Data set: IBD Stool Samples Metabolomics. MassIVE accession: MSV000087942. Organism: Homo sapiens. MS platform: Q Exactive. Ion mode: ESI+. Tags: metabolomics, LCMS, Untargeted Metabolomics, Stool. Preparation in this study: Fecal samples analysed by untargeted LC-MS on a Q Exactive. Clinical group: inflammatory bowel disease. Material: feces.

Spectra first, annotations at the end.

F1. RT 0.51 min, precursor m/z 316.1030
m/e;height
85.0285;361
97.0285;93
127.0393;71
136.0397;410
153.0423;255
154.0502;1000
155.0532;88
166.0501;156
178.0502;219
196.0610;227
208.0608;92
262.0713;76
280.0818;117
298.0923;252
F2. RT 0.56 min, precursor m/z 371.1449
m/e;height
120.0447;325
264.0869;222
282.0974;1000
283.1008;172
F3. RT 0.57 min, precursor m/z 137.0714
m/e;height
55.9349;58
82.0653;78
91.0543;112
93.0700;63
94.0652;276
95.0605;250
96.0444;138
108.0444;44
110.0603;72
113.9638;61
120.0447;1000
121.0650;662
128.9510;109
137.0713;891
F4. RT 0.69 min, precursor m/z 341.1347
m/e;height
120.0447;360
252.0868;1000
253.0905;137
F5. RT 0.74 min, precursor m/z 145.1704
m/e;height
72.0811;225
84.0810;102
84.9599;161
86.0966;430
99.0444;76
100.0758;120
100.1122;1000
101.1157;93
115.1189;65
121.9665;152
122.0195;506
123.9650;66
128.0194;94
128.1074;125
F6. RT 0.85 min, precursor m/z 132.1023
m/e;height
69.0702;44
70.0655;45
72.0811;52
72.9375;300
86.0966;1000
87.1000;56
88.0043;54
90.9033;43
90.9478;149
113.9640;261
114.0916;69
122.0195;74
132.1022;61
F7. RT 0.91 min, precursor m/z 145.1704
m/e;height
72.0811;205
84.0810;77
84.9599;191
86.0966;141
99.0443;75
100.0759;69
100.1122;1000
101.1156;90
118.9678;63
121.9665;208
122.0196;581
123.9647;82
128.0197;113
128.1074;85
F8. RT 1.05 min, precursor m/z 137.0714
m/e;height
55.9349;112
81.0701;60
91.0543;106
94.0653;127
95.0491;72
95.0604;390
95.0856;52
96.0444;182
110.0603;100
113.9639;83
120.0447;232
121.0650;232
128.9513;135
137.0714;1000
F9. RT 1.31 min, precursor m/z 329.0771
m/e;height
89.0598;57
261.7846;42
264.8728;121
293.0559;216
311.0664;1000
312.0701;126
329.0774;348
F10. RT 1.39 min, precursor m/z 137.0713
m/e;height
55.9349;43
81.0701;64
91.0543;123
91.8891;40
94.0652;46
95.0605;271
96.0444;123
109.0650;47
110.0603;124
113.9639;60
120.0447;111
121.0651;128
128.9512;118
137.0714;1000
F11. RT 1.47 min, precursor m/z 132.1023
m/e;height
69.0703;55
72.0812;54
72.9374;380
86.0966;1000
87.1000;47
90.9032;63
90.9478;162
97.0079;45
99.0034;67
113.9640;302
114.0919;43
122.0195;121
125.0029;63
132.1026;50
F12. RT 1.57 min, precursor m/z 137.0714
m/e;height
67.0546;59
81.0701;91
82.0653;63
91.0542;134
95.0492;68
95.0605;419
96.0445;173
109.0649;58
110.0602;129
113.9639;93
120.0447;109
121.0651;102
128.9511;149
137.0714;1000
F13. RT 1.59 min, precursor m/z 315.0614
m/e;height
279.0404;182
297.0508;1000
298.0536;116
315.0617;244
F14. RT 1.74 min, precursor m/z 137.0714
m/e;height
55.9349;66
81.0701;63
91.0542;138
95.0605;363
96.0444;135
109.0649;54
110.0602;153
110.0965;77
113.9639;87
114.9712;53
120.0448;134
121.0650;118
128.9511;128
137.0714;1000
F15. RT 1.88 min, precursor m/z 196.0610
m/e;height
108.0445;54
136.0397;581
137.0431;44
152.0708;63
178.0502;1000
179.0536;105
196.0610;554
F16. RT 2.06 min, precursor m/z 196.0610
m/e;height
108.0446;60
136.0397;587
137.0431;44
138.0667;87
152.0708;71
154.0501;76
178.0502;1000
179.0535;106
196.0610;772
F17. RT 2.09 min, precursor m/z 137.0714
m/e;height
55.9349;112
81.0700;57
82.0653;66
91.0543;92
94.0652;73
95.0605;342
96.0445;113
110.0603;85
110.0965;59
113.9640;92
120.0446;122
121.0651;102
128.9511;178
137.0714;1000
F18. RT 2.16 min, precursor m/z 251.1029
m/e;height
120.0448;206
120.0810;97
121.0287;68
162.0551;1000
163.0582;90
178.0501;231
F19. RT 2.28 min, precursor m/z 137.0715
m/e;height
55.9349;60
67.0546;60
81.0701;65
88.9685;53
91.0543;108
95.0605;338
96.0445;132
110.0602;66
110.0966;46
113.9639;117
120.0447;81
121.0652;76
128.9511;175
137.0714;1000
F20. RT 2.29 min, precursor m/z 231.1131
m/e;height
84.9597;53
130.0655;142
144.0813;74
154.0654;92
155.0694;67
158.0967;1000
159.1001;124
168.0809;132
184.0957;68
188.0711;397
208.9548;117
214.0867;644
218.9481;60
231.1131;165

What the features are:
F1 (316.1030): Ion C13H18NO8+, likely [M+H]+ of C13H17NO8; structure open.
Peaks: 85.0285: C4H5O2+ | 97.0285: C5H5O2+ | 127.0393: C6H7O3+ (loss of C7H11NO5) | 136.0397: C7H6NO2+ (loss of C6H12O6) | 153.0423: C7H7NO3+• | 154.0502: C7H8NO3+ (loss of C6H10O5) | 166.0501: C8H8NO3+ (loss of C5H10O5) | 178.0502: C9H8NO3+ (loss of C4H10O5) | 196.0610: C9H10NO4+ (loss of C4H8O4) | 208.0608: C10H10NO4+ (loss of C3H8O4) | 262.0713: C13H12NO5+ (loss of 3 H2O) | 280.0818: C13H14NO6+ (loss of 2 H2O) | 298.0923: C13H16NO7+ (loss of H2O)
Chance of each structure for C13H17NO8 [M+H]+: 0.11 O=C(O)c1cc(NC2OC(CO)C(O)C(O)C2O)ccc1O | 0.06 O=C(O)c1ccc(O)c(NC2OC(CO)C(O)C(O)C2O)c1 (in silico) | 0.03 O=C(O)c1ccc(NC2OC(CO)C(O)C(O)C2O)cc1O | 0.03 O=C(O)c1cccc(NOC2OC(CO)C(O)C(O)C2O)c1 | 0.77 something else
F2 (371.1449): Ion C16H23N2O8+, likely [M+H]+ of C16H22N2O8; structure open.
Peaks: 120.0447: C7H6NO+ | 264.0869: C13H14NO5+ (loss of C3H9NO3) | 282.0974: C13H16NO6+ (loss of C3H7NO2)
Chance of each structure for C16H22N2O8 [M+H]+: 0.21 CC(NC(=O)c1ccc(NC2OC(CO)C(O)C(O)C2O)cc1)C(=O)O (in silico) | 0.79 something else
F3 (137.0714): Ion formula C7H9N2O+; adduct and structure open.
Peaks: 82.0653: C5H8N+ (loss of C2HNO) | 94.0652: C6H8N+ (loss of HNCO) | 95.0605: C5H7N2+ (loss of C2H2O) | 96.0444: C5H6NO+ (loss of C2H3N) | 108.0444: C6H6NO+ (loss of CH3N) | 110.0603: C6H8NO+ (loss of HCN) | 120.0447: C7H6NO+ (loss of NH3) | 137.0713: C7H9N2O+ precursor
F4 (341.1347): Ion C15H21N2O7+, likely [M+H]+ of C15H20N2O7; structure open.
Peaks: 120.0447: C7H6NO+ | 252.0868: C12H14NO5+ (loss of C3H7NO2)
Chance of each structure for C15H20N2O7 [M+H]+: 0.15 CC(NC(=O)c1ccc(NC2OCC(O)C(O)C2O)cc1)C(=O)O (in silico) | 0.03 O=C(O)CCNC(=O)c1ccc(NC2OCC(O)C(O)C2O)cc1 (in silico) | 0.82 something else
F5 (145.1704): Ion C8H21N2+, likely [M+H]+ of C8H20N2; structure open.
Peaks: 72.0811: C4H10N+ (loss of C4H11N) | 86.0966: C5H12N+ (loss of C3H9N) | 100.1122: C6H14N+ (loss of C2H7N)
F6 (132.1023): Ion C6H14NO2+, likely [M+H]+ of C6H13NO2; structure open.
Peaks: 69.0702: C5H9+ (loss of CH5NO2) | 70.0655: C4H8N+ (loss of C2H6O2) | 72.0811: C4H10N+ (loss of C2H4O2) | 86.0966: C5H12N+ (loss of CH2O2) | 114.0916: C6H12NO+ (loss of H2O) | 132.1022: C6H14NO2+ precursor
Chance of each structure for C6H13NO2 [M+H]+: 0.29 Leucine, CC(C)CC(N)C(=O)O | 0.12 Isoleucine, CCC(C)C(N)C(=O)O | 0.05 Norleucine, CCCCC(N)C(=O)O | 0.54 something else
F7 (145.1704): Ion C8H21N2+, likely [M+H]+ of C8H20N2; structure open.
Peaks: 72.0811: C4H10N+ (loss of C4H11N) | 86.0966: C5H12N+ (loss of C3H9N) | 100.1122: C6H14N+ (loss of C2H7N)
F8 (137.0714): Ion formula C7H9N2O+; adduct and structure open.
Peaks: 81.0701: C6H9+ (loss of CN2O) | 94.0653: C6H8N+ (loss of HNCO) | 95.0491: C6H7O+ (loss of CH2N2) | 95.0604: C5H7N2+ (loss of C2H2O) | 96.0444: C5H6NO+ (loss of C2H3N) | 110.0603: C6H8NO+ (loss of HCN) | 120.0447: C7H6NO+ (loss of NH3) | 137.0714: C7H9N2O+ precursor
F9 (329.0771): Ion C16H13N2O6+, likely [M+H]+ of C16H12N2O6; structure open.
Peaks: 293.0559: C16H9N2O4+ (loss of 2 H2O) | 311.0664: C16H11N2O5+ (loss of H2O) | 329.0774: C16H13N2O6+ precursor
Chance of each structure for C16H12N2O6 [M+H]+: 0.16 Actinocin, Cc1c2oc3c(C)ccc(C(=O)O)c3nc-2c(C(=O)O)c(N)c1=O | 0.10 O=C(O)c1cccc(N=CC=Nc2cccc(C(=O)O)c2O)c1O | 0.05 O=C(O)c1cc(N=CC=Nc2ccc(O)c(C(=O)O)c2)ccc1O | 0.04 O=C(O)c1ccc(N=CC=Nc2ccc(C(=O)O)c(O)c2)cc1O | 0.65 something else
F10 (137.0713): Ion formula C7H9N2O+; adduct and structure open.
Peaks: 81.0701: C6H9+ (loss of CN2O) | 94.0652: C6H8N+ (loss of HNCO) | 95.0605: C5H7N2+ (loss of C2H2O) | 96.0444: C5H6NO+ (loss of C2H3N) | 110.0603: C6H8NO+ (loss of HCN) | 120.0447: C7H6NO+ (loss of NH3) | 137.0714: C7H9N2O+ precursor
F11 (132.1023): Ion C6H14NO2+, likely [M+H]+ of C6H13NO2; structure open.
Peaks: 69.0703: C5H9+ (loss of CH5NO2) | 72.0812: C4H10N+ (loss of C2H4O2) | 86.0966: C5H12N+ (loss of CH2O2) | 114.0919: C6H12NO+ (loss of H2O) | 132.1026: C6H14NO2+ precursor
Chance of each structure for C6H13NO2 [M+H]+: 0.29 Leucine, CC(C)CC(N)C(=O)O | 0.12 Isoleucine, CCC(C)C(N)C(=O)O | 0.05 Norleucine, CCCCC(N)C(=O)O | 0.54 something else
F12 (137.0714): Ion formula C7H9N2O+; adduct and structure open.
Peaks: 67.0546: C5H7+ (loss of C2H2N2O) | 81.0701: C6H9+ (loss of CN2O) | 82.0653: C5H8N+ (loss of C2HNO) | 95.0492: C6H7O+ (loss of CH2N2) | 95.0605: C5H7N2+ (loss of C2H2O) | 96.0445: C5H6NO+ (loss of C2H3N) | 110.0602: C6H8NO+ (loss of HCN) | 120.0447: C7H6NO+ (loss of NH3) | 137.0714: C7H9N2O+ precursor
F13 (315.0614): Ion C15H11N2O6+, likely [M+H]+ of C15H10N2O6; structure open.
Peaks: 297.0508: C15H9N2O5+ (loss of H2O) | 315.0617: C15H11N2O6+ precursor
F14 (137.0714): Ion formula C7H9N2O+; adduct and structure open.
Peaks: 81.0701: C6H9+ (loss of CN2O) | 95.0605: C5H7N2+ (loss of C2H2O) | 96.0444: C5H6NO+ (loss of C2H3N) | 110.0602: C6H8NO+ (loss of HCN) | 120.0448: C7H6NO+ (loss of NH3) | 137.0714: C7H9N2O+ precursor
F15 (196.0610): Ion C9H10NO4+, likely [M+H]+ of C9H9NO4; structure open.
Peaks: 108.0445: C6H6NO+ (loss of C3H4O3) | 136.0397: C7H6NO2+ (loss of C2H4O2) | 152.0708: C8H10NO2+ (loss of CO2) | 178.0502: C9H8NO3+ (loss of H2O) | 196.0610: C9H10NO4+ precursor
F16 (196.0610): Ion C9H10NO4+, likely [M+H]+ of C9H9NO4; structure open.
Peaks: 108.0446: C6H6NO+ (loss of C3H4O3) | 136.0397: C7H6NO2+ (loss of C2H4O2) | 152.0708: C8H10NO2+ (loss of CO2) | 154.0501: C7H8NO3+ (loss of C2H2O) | 178.0502: C9H8NO3+ (loss of H2O) | 196.0610: C9H10NO4+ precursor
F17 (137.0714): Ion formula C7H9N2O+; adduct and structure open.
Peaks: 81.0700: C6H9+ (loss of CN2O) | 82.0653: C5H8N+ (loss of C2HNO) | 94.0652: C6H8N+ (loss of HNCO) | 95.0605: C5H7N2+ (loss of C2H2O) | 96.0445: C5H6NO+ (loss of C2H3N) | 110.0603: C6H8NO+ (loss of HCN) | 120.0446: C7H6NO+ (loss of NH3) | 137.0714: C7H9N2O+ precursor
F18 (251.1029): Ion C12H15N2O4+, likely [M+H]+ of C12H14N2O4; structure open.
Peaks: 120.0448: C7H6NO+ (loss of C5H9NO3) | 120.0810: C8H10N+ (loss of C4H5NO4) | 121.0287: C7H5O2+ (loss of C5H10N2O2) | 162.0551: C9H8NO2+ (loss of C3H7NO2) | 178.0501: C9H8NO3+ (loss of C3H7NO)
Chance of each structure for C12H14N2O4 [M+H]+: 0.14 3-[(4-acetamidobenzoyl)amino]propanoic acid, CC(=O)Nc1ccc(C(=O)NCCC(=O)O)cc1 | 0.09 methyl 2-[(4-acetamidophenyl)formamido]acetate, COC(=O)CNC(=O)c1ccc(NC(C)=O)cc1 | 0.77 something else
F19 (137.0715): Ion formula C7H9N2O+; adduct and structure open.
Peaks: 67.0546: C5H7+ (loss of C2H2N2O) | 81.0701: C6H9+ (loss of CN2O) | 95.0605: C5H7N2+ (loss of C2H2O) | 96.0445: C5H6NO+ (loss of C2H3N) | 110.0602: C6H8NO+ (loss of HCN) | 120.0447: C7H6NO+ (loss of NH3) | 137.0714: C7H9N2O+ precursor
F20 (231.1131): Neutral formula C13H14N2O2 ([M+H]+); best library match Tetrahydroharman-3-carboxylic acid, SMILES CC1NC(C(=O)O)Cc2c1[nH]c1ccccc21.
Peaks: 130.0655: C9H8N+ indolylmethyl (quinolinium) | 144.0813: C10H10N+ (loss of C3H5NO2) | 154.0654: C11H8N+ (loss of C2H7NO2) | 158.0967: C11H12N+ (loss of C2H3NO2) | 168.0809: C12H10N+ (loss of CH5NO2) | 188.0711: C11H10NO2+ (loss of C2H5N) | 214.0867: C13H12NO2+ (loss of NH3) | 231.1131: C13H15N2O2+ precursor
